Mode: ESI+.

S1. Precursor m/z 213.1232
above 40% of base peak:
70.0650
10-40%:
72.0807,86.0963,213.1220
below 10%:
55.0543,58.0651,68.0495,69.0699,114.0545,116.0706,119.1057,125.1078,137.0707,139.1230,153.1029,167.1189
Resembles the [M+H]+ spectrum of Pro-ile (CCC(C)C(NC(=O)C1CCCN1)C(=O)O, m/z 229.1547); the precursor differs by -CH4. So [M+H]+ of C10H16N2O3. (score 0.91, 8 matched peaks). It comes off at 354 s. Collision energy 50.

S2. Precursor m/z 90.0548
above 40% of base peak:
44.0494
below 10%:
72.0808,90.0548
Composition C3H8NO2+; not identified further. Likely class: Carboxylic acids and derivatives. May be an in-source fragment. It comes off at 356 s. Collision energy 50.

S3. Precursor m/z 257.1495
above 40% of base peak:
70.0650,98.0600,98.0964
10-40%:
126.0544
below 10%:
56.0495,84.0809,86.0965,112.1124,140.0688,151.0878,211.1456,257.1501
Likely formula C12H20N2O4 ([M+H]+, ion C12H21N2O4+). Likely class: Carboxylic acids and derivatives. It comes off at 355 s. Collision energy 50.
Candidates for C12H20N2O4 [M+H]+, with the chance of each: CCC(C)C(NC(=O)CN1CCCC1=O)C(=O)O, p=10%; CC(C)CC(NC(=O)C1CCCN1C=O)C(=O)O (in silico), p=6%; CCC(C)C(NC(=O)C1CCCN1C=O)C(=O)O (in silico), p=5%; CC(C)CC(NC(=O)CN1CCCC1=O)C(=O)O, p=3%; not listed, p=76%

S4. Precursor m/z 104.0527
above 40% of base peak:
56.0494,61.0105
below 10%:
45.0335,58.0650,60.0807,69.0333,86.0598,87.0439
Composition C4H10NS+; not identified further. May be an in-source fragment. It comes off at 355 s. Collision energy 50.

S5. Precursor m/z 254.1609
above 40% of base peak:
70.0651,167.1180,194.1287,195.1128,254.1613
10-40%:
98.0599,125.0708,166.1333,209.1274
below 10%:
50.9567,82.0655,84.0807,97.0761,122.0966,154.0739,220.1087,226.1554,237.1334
Composition C11H20N5O2+; not identified further. Likely class: Carboxylic acids and derivatives. It comes off at 354 s. Collision energy 50.

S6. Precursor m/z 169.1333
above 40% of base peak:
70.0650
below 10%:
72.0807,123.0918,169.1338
Composition C9H17N2O+; not identified further. May be an in-source fragment. It comes off at 354 s. Collision energy 50.

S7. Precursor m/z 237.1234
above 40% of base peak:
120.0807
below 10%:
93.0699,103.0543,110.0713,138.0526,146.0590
Likely formula C12H16N2O3 ([M+H]+, ion C12H17N2O3+). Likely class: Carboxylic acids and derivatives. It comes off at 355 s. Collision energy 50.
Candidates for C12H16N2O3 [M+H]+, with the chance of each: 2-(ethylcarbamoylamino)-3-phenylpropanoic acid, CCNC(=O)NC(Cc1ccccc1)C(=O)O, p=14%; Ala-phe, CC(N)C(=O)NC(Cc1ccccc1)C(=O)O, p=11%; beta-Ala-Phe, NCCC(=O)NC(Cc1ccccc1)C(=O)O, p=5%; not listed, p=70%

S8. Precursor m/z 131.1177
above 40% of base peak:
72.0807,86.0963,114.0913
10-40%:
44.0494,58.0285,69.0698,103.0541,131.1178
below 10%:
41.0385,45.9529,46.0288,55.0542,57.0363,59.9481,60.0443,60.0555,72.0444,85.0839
Likely formula C6H14N2O ([M+H]+, ion C6H15N2O+). Likely class: Carboxylic acids and derivatives. It comes off at 354 s. Collision energy 50.
Candidates for C6H14N2O [M+H]+, with the chance of each: N-acetylputrescine, CC(=O)NCCCCN, p=12%; N-(5-aminopentyl)formamide, NCCCCCNC=O, p=4%; not listed, p=84%

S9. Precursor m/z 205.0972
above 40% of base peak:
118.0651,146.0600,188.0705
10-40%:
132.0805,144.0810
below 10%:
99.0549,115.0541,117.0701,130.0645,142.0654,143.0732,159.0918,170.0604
Putatively Tryptophan (C11H12N2O2, [M+H]+): NC(Cc1c[nH]c2ccccc12)C(=O)O. Belongs to Organoheterocyclic compounds / Indoles and derivatives. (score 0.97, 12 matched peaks). It comes off at 354 s. Collision energy 50.

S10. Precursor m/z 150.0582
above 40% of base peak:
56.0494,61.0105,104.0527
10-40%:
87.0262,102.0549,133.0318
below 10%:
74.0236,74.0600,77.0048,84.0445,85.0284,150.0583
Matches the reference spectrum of Methionine. Formula C5H11NO2S, ion [M+H]+, structure CSCCC(N)C(=O)O. (Organic acids and derivatives / Carboxylic acids and derivatives). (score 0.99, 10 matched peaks). It comes off at 355 s. Collision energy 50.

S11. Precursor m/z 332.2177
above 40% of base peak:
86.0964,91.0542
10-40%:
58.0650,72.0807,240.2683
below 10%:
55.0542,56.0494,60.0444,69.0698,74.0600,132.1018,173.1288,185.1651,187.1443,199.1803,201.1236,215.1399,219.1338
Likely formula C15H29N3O5 ([M+H]+, ion C15H30N3O5+). It comes off at 354 s. Collision energy 50.
Candidates for C15H29N3O5 [M+H]+, with the chance of each: Ile-Thr-Val, CCC(C)C(N)C(=O)NC(C(=O)NC(C(=O)O)C(C)C)C(C)O, p=50%; Leu-Thr-Val, CC(C)CC(N)C(=O)NC(C(=O)NC(C(=O)O)C(C)C)C(C)O, p=8%; not listed, p=42%

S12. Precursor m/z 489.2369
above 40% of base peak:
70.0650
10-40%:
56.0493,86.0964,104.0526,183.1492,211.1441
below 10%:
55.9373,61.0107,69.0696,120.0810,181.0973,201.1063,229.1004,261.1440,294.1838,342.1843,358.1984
Likely formula C21H36N4O7S ([M+H]+, ion C21H37N4O7S+). Likely class: Polypeptides. It comes off at 354 s. Collision energy 50.
Candidates for C21H36N4O7S [M+H]+, with the chance of each: CCC(C)C(NC(=O)C1CCCN1C(=O)C(N)CCSC)C(=O)NC(CCC(=O)O)C(=O)O (in silico), p=15%; not listed, p=85%

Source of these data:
Organism or sample type: Escherichia coli
Instrument: Thermo Orbitrap Exploris 240
Run details: time: 0 h; dose: 4x MIC; strain: clinical isolate; material: culture supernatant
Project: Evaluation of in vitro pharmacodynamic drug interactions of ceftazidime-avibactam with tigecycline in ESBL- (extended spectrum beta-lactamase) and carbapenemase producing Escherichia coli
